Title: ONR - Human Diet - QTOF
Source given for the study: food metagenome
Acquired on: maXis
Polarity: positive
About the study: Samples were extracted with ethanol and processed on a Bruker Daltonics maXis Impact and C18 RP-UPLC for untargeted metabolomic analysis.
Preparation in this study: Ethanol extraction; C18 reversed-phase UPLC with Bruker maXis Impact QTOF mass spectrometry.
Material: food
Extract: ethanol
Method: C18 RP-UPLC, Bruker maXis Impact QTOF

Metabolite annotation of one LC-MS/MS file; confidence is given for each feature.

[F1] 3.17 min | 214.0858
S (25-100%)	154.0648 [C11H8N+ loss of C2H4O2], 167.0735 [C12H9N+•], 168.0802 [C12H10N+ loss of CH2O2], 169.0864
M (5-25%)	130.0657 [C9H8N+ loss of C4H4O2], 155.0689
W (0-5%)	84.9600, 117.0663, 128.0526, 141.0704, 143.0720, 144.0812 [C10H10N+ loss of C3H2O2], 170.0921, 214.0839 [precursor]
Call: C13H12NO2+; most likely C13H11NO2 as [M+H]+. No structure assigned. Confidence 0.95.
Ranked candidates for C13H11NO2 [M+H]+: 5-(1H-indol-3-yl)penta-2,4-dienoic acid, O=C(O)C=CC=Cc1c[nH]c2ccccc12 7%; 2-(3H-pyrrolo[1,2-a]indol-3-yl)acetic acid, O=C(O)CC1C=Cn2c1cc1ccccc12 5%; other 88%

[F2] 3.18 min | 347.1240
S (25-100%)	193.0754 [C13H9N2+ loss of C4H10O6], 195.0915 [C13H11N2+ loss of C4H8O6], 211.0867 [C13H11N2O+ loss of C4H8O5], 235.0866 [C15H11N2O+ loss of C2H8O5], 239.0820 [C14H11N2O2+ loss of C3H8O4], 283.1070 [C16H15N2O3+ loss of CH2O2 + H2O], 293.0926 [C17H13N2O3+ loss of 3 H2O], 301.1182 [C16H17N2O4+ loss of CH2O2], 311.1029 [C17H15N2O4+ loss of 2 H2O], 329.1146
M (5-25%)	183.0912 [C12H11N2+ loss of C5H8O6], 219.0916 [C15H11N2+ loss of C2H8O6], 221.0721, 222.0790 [C14H10N2O+•]
Call: C17H19N2O6+; most likely C17H18N2O6 as [M+H]+. No structure assigned. Confidence 0.87.
Ranked candidates for C17H18N2O6 [M+H]+: O=C(O)c1cc2c([nH]c3ccccc32)c(C(O)CC(O)C(O)CO)n1 (in silico) 18%; other 82%

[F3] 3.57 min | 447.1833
S (25-100%)	285.1306 [C12H22NaO6+ loss of C6H10O5], 447.1846 [precursor]
M (5-25%)	203.0525 [C6H12NaO6+], 223.1312 [C11H20NaO3+], 267.1186, 286.1314, 385.1805
W (0-5%)	114.0981, 185.0465, 287.1354, 373.1512, 386.1850, 387.2034, 431.1897
Call: C18H32NaO11+; most likely C18H32O11 as [M+Na]+. No structure assigned. Confidence 0.97.

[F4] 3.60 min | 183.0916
S (25-100%)	115.0540 [C9H7+ loss of C3H4N2], 183.0916 [precursor]
M (5-25%)	142.0649 [C10H8N+ loss of C2H3N], 168.0681 [C11H8N2+•]
W (0-5%)	116.0572, 129.0685, 140.0487, 141.0574, 144.0810, 155.0727, 156.0807 [C11H10N+ loss of HCN], 167.0614, 169.0730, 181.0768
Call: Best structure, with high confidence: Harman, Cc1nccc2c1[nH]c1ccccc12 (C12H10N2, [M+H]+). Class: Harmala alkaloids. Confidence 0.93.
Ranked candidates for C12H10N2 [M+H]+: Harman, Cc1nccc2c1[nH]c1ccccc12 93%; other 7%

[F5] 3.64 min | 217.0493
S (25-100%)	115.0538 [C9H7+ loss of C3H2O4], 143.0497 [C10H7O+ loss of C2H2O3]
M (5-25%)	116.0574, 147.0451, 161.0591 [C10H9O2+ loss of C2O2], 170.0595, 171.0467, 189.0545 [C11H9O3+ loss of CO]
W (0-5%)	91.0536, 117.0586, 127.0523, 142.0640, 146.0379, 160.0743
Call: The ion is C12H9O4+. Confidence 1.00.

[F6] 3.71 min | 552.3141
S (25-100%)	86.0965 [C5H12N+], 156.0766 [C6H10N3O2+], 256.1659 [C12H22N3O3+], 269.1609 [C12H21N4O3+], 284.1602 [C13H22N3O4+]
M (5-25%)	110.0712 [C5H8N3+], 143.1181 [C7H15N2O+], 157.0795, 171.0758 [C7H11N2O3+], 251.1493, 270.1632, 552.3141 [precursor]
W (0-5%)	257.1685, 285.1635
Call: The ion is C25H42N7O7+. Class: Polypeptides. Confidence 0.99.

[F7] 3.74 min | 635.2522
S (25-100%)	473.2004, 635.2518 [precursor]
M (5-25%)	203.0522 [C6H12NaO6+], 249.1475 [C15H21O3+], 311.1477 [C16H23O6+], 411.1998, 474.2018
W (0-5%)	185.0426, 204.0564, 293.1361 [C14H22NaO5+], 312.1484, 412.2042, 455.1895 [C20H32NaO10+ loss of C6H12O6], 475.2051
Call: C26H44NaO16+; most likely C26H44O16 as [M+Na]+. No structure assigned. Confidence 0.94.
Ranked candidates for C26H44O16 [M+Na]+: CC(CC=CCC(C)C(CC(=O)O)OC1OC(CO)C(O)C(O)C1O)C(CC(=O)O)OC1OC(CO)C(O)C(O)C1O 19%; other 81%

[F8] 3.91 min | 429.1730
S (25-100%)	267.1201 [C12H20NaO5+ loss of C6H10O5], 429.1726 [precursor]
M (5-25%)	203.0538, 205.1214 [C13H17O2+], 221.1100, 265.0959, 268.1237, 427.1555, 427.1943
W (0-5%)	249.1089 [C12H18NaO4+ loss of C6H12O6]
Call: C18H30NaO10+; most likely C18H30O10 as [M+Na]+. No structure assigned. Confidence 0.97.

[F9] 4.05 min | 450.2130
S (25-100%)	270.1490 [C17H20NO2+ loss of C6H12O6], 288.1587 [C17H22NO3+ loss of C6H10O5]
M (5-25%)	216.1006, 271.1526, 287.0538, 289.1647, 298.1985, 435.2008, 450.2150 [precursor]
W (0-5%)	155.0881, 166.1579, 253.1201, 288.0632, 290.1641
Call: The ion is C23H32NO8+. Confidence 0.91.
Ranked candidates for C23H31NO8 [M+H]+: CN1CCC23c4c5ccc(O)c4OC2C(OC2OC(CO)C(O)C(O)C2O)CCC3C1C5 18%; CN1CCC23C4=C5CCC(OC6OC(CO)C(O)C(O)C6O)=C4OC2C(O)C=CC3C1C5 5%; other 77%

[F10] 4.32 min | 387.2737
S (25-100%)	205.1310 [C10H18N2NaO+ loss of C10H18N2O]
M (5-25%)	178.1199 [C9H17NNaO+], 206.1346
W (0-5%)	179.1224, 196.1315
Call: The ion is C20H36N4NaO2+. Confidence 0.98.

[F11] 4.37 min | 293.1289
S (25-100%)	232.0996 [C16H12N2+•], 233.1074 [C16H13N2+ loss of C2H4O2], 234.1145 [C16H14N2+•], 247.1217, 293.1295 [precursor]
M (5-25%)	130.0641 [C9H8N+ loss of C9H9NO2], 144.0814 [C10H10N+ loss of C8H7NO2], 206.0826, 219.0935, 231.0927, 235.1188, 243.0904, 245.1081 [C17H13N2+ loss of CH4O2], 275.1160
Call: C18H17N2O2+; most likely C18H16N2O2 as [M+H]+. No structure assigned. Confidence 0.94.

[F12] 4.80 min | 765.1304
S (25-100%)	273.0393 [C14H9O6+], 302.0431 [C15H10O7+•], 303.0494 [C15H11O7+], 313.0342 [C16H9O7+], 603.0787 [C30H19O14+ loss of C6H10O5], 604.0831
M (5-25%)	153.0191 [C7H5O4+], 274.0418, 301.0347 [C15H9O7+], 304.0535, 305.0542, 314.0358, 405.0600 [C22H13O8+], 585.0624
Call: C36H29O19+; most likely C36H28O19 as [M+H]+. No structure assigned. Class: Flavonoids. Confidence 0.94.
Ranked candidates for C36H28O19 [M+H]+: O=C1c2c(O)cc(O)cc2OC2(c3ccc(OC4OC(CO)C(O)C(O)C4O)c(O)c3)Oc3ccc(-c4oc5cc(O)cc(O)c5c(=O)c4O)cc3OC12O 6%; O=C1c2c(O)cc(O)cc2OC2(c3ccc(O)c(O)c3)OC12c1c(O)cc(O)c2c(=O)c(O)c(-c3ccc(OC4OC(CO)C(O)C(O)C4O)c(O)c3)oc12 5%; O=C1c2c(O)cc(O)cc2OC2(c3ccc(O)c(O)c3)Oc3ccc(-c4oc5cc(O)cc(O)c5c(=O)c4OC4OC(CO)C(O)C(O)C4O)cc3OC12O (in silico) 3%; other 86%
